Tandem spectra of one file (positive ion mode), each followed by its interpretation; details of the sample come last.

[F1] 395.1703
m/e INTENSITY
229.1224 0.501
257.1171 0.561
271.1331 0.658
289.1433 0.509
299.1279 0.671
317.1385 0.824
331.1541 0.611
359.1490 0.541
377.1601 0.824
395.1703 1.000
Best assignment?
Composition C20H27O8+; not identified further. Eluted at 374 s.
Peak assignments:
- 395.1703: C20H27O8+ (precursor)
- 377.1601: C20H25O7+ (loss of H2O)
- 359.1490: C20H23O6+ (loss of 2 H2O)
- 331.1541: C19H23O5+ (loss of CH2O2 + H2O)
- 317.1385: C18H21O5+ (loss of C2H6O3)
- 299.1279: C18H19O4+ (loss of C2H8O4)
- 289.1433: C17H21O4+
- 271.1331: C17H19O3+
- 257.1171: C16H17O3+
- 229.1224: C15H17O2+

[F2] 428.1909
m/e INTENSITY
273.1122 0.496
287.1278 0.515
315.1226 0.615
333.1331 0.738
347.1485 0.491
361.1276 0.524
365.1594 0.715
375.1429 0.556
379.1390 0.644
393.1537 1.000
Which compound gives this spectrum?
Likely formula C20H26O9 ([M+NH4]+, ion C20H30NO9+). Eluted at 376 s.
Peak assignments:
- 393.1537: C20H25O8+ (loss of H2O + NH3)
- 379.1390: C19H23O8+ (loss of CH7NO)
- 375.1429: C20H23O7+ (loss of 2 H2O + NH3)
- 365.1594: C19H25O7+ (loss of CH5NO2)
- 361.1276: C19H21O7+ (loss of CH9NO2)
- 347.1485: C19H23O6+ (loss of CH7NO3)
- 333.1331: C18H21O6+ (loss of C2H9NO3)
- 315.1226: C18H19O5+
- 287.1278: C17H19O4+

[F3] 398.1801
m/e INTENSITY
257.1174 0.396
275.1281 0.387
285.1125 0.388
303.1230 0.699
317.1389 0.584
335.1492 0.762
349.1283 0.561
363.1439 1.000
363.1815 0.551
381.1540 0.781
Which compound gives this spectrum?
Composition C19H28NO8+; not identified further. Eluted at 380 s.
Peak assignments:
- 381.1540: C19H25O8+ (loss of NH3)
- 363.1439: C19H23O7+ (loss of H2O + NH3)
- 349.1283: C18H21O7+ (loss of CH7NO)
- 335.1492: C18H23O6+ (loss of CH5NO2)
- 317.1389: C18H21O5+ (loss of CH7NO3)
- 303.1230: C17H19O5+ (loss of C2H9NO3)
- 285.1125: C17H17O4+
- 275.1281: C16H19O4+
- 257.1174: C16H17O3+

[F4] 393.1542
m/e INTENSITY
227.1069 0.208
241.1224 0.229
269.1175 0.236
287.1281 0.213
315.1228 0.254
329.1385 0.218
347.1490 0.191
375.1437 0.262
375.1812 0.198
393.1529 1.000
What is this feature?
Composition C20H25O8+; not identified further. Eluted at 374 s.
Peak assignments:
- 393.1529: C20H25O8+ (precursor)
- 375.1437: C20H23O7+ (loss of H2O)
- 347.1490: C19H23O6+ (loss of CH2O2)
- 329.1385: C19H21O5+ (loss of CH2O2 + H2O)
- 315.1228: C18H19O5+ (loss of C2H6O3)
- 287.1281: C17H19O4+
- 269.1175: C17H17O3+
- 241.1224: C16H17O2+
- 227.1069: C15H15O2+

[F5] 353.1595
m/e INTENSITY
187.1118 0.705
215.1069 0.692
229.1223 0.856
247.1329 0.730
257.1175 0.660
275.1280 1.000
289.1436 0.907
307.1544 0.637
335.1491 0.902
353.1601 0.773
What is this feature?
Likely formula C18H24O7 ([M+H]+, ion C18H25O7+). Eluted at 373 s.
Peak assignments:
- 353.1601: C18H25O7+ (precursor)
- 335.1491: C18H23O6+ (loss of H2O)
- 307.1544: C17H23O5+ (loss of CH2O2)
- 289.1436: C17H21O4+ (loss of CH2O2 + H2O)
- 275.1280: C16H19O4+ (loss of C2H6O3)
- 257.1175: C16H17O3+ (loss of C2H8O4)
- 247.1329: C15H19O3+
- 229.1223: C15H17O2+
- 215.1069: C14H15O2+
- 187.1118: C13H15O+

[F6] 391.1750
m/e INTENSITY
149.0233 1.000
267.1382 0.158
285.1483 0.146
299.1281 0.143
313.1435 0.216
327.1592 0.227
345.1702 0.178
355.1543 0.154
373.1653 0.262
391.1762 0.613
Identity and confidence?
Composition C21H27O7+; not identified further. Eluted at 375 s.
Peak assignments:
- 391.1762: C21H27O7+ (precursor)
- 373.1653: C21H25O6+ (loss of H2O)
- 355.1543: C21H23O5+ (loss of 2 H2O)
- 345.1702: C20H25O5+ (loss of CH2O2)
- 327.1592: C20H23O4+ (loss of CH2O2 + H2O)
- 313.1435: C19H21O4+ (loss of C2H6O3)
- 299.1281: C18H19O4+ (loss of C3H8O3)
- 285.1483: C18H21O3+
- 267.1382: C18H19O2+
- 149.0233: C8H5O3+

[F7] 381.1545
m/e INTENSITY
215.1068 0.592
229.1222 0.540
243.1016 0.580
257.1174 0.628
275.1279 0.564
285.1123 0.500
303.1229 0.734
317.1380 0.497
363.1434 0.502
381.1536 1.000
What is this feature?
Composition C19H25O8+; not identified further. Eluted at 379 s.
Peak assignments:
- 381.1536: C19H25O8+ (precursor)
- 363.1434: C19H23O7+ (loss of H2O)
- 317.1380: C18H21O5+ (loss of CH2O2 + H2O)
- 303.1229: C17H19O5+ (loss of C2H6O3)
- 285.1123: C17H17O4+ (loss of C2H8O4)
- 275.1279: C16H19O4+
- 257.1174: C16H17O3+
- 243.1016: C15H15O3+
- 229.1222: C15H17O2+
- 215.1068: C14H15O2+

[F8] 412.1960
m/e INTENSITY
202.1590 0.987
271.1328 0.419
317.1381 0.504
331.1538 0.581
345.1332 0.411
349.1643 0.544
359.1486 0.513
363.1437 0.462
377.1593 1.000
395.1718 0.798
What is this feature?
Composition C20H30NO8+; not identified further. Eluted at 376 s.
Peak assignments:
- 377.1593: C20H25O7+ (loss of H2O + NH3)
- 363.1437: C19H23O7+ (loss of CH7NO)
- 359.1486: C20H23O6+ (loss of 2 H2O + NH3)
- 349.1643: C19H25O6+ (loss of CH5NO2)
- 345.1332: C19H21O6+ (loss of CH9NO2)
- 331.1538: C19H23O5+ (loss of CH7NO3)
- 317.1381: C18H21O5+ (loss of C2H9NO3)
- 271.1328: C17H19O3+
- 202.1590: C14H20N+

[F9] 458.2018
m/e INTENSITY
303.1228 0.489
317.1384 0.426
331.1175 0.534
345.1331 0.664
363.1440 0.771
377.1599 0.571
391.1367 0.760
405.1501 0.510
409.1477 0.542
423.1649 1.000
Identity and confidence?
Likely formula C21H28O10 ([M+NH4]+, ion C21H32NO10+). Eluted at 378 s.
Peak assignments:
- 423.1649: C21H27O9+ (loss of H2O + NH3)
- 377.1599: C20H25O7+ (loss of CH7NO3)
- 363.1440: C19H23O7+ (loss of C2H9NO3)
- 345.1331: C19H21O6+
- 331.1175: C18H19O6+
- 317.1384: C18H21O5+

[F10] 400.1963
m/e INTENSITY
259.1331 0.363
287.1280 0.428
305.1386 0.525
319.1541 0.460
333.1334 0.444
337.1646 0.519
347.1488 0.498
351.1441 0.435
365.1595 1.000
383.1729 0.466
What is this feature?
Likely formula C19H26O8 ([M+NH4]+, ion C19H30NO8+). Eluted at 379 s.
Peak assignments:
- 365.1595: C19H25O7+ (loss of H2O + NH3)
- 351.1441: C18H23O7+ (loss of CH7NO)
- 347.1488: C19H23O6+ (loss of 2 H2O + NH3)
- 337.1646: C18H25O6+ (loss of CH5NO2)
- 333.1334: C18H21O6+ (loss of CH9NO2)
- 319.1541: C18H23O5+ (loss of CH7NO3)
- 305.1386: C17H21O5+ (loss of C2H9NO3)
- 287.1280: C17H19O4+
- 259.1331: C16H19O3+

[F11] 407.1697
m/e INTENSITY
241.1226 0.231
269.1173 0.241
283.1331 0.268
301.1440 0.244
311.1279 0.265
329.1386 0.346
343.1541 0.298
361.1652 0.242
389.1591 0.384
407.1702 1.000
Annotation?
Composition C21H27O8+; not identified further. Eluted at 371 s.
Peak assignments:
- 407.1702: C21H27O8+ (precursor)
- 389.1591: C21H25O7+ (loss of H2O)
- 361.1652: C20H25O6+ (loss of CH2O2)
- 343.1541: C20H23O5+ (loss of CH2O2 + H2O)
- 329.1386: C19H21O5+ (loss of C2H6O3)
- 311.1279: C19H19O4+ (loss of C2H8O4)
- 301.1440: C18H21O4+
- 283.1331: C18H19O3+
- 269.1173: C17H17O3+
- 241.1226: C16H17O2+

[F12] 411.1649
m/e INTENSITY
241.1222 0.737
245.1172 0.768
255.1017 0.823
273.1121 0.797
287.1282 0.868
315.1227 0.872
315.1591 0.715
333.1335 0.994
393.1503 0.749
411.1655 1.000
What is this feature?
Likely formula C20H26O9 ([M+H]+, ion C20H27O9+). Eluted at 377 s.
Peak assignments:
- 411.1655: C20H27O9+ (precursor)
- 333.1335: C18H21O6+ (loss of C2H6O3)
- 315.1591: C19H23O4+ (loss of CH4O5)
- 315.1227: C18H19O5+ (loss of C2H8O4)
- 287.1282: C17H19O4+
- 273.1121: C16H17O4+
- 245.1172: C15H17O3+
- 241.1222: C16H17O2+

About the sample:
Source given for the study: environmental samples
MS platform: Q Exactive
Study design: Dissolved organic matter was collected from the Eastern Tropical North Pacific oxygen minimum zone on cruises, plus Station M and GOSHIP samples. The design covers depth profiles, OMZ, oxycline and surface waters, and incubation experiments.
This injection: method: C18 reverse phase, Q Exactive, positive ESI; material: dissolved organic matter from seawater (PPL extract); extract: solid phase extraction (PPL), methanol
Title: Lab ETNP 2017 and 2018
Repository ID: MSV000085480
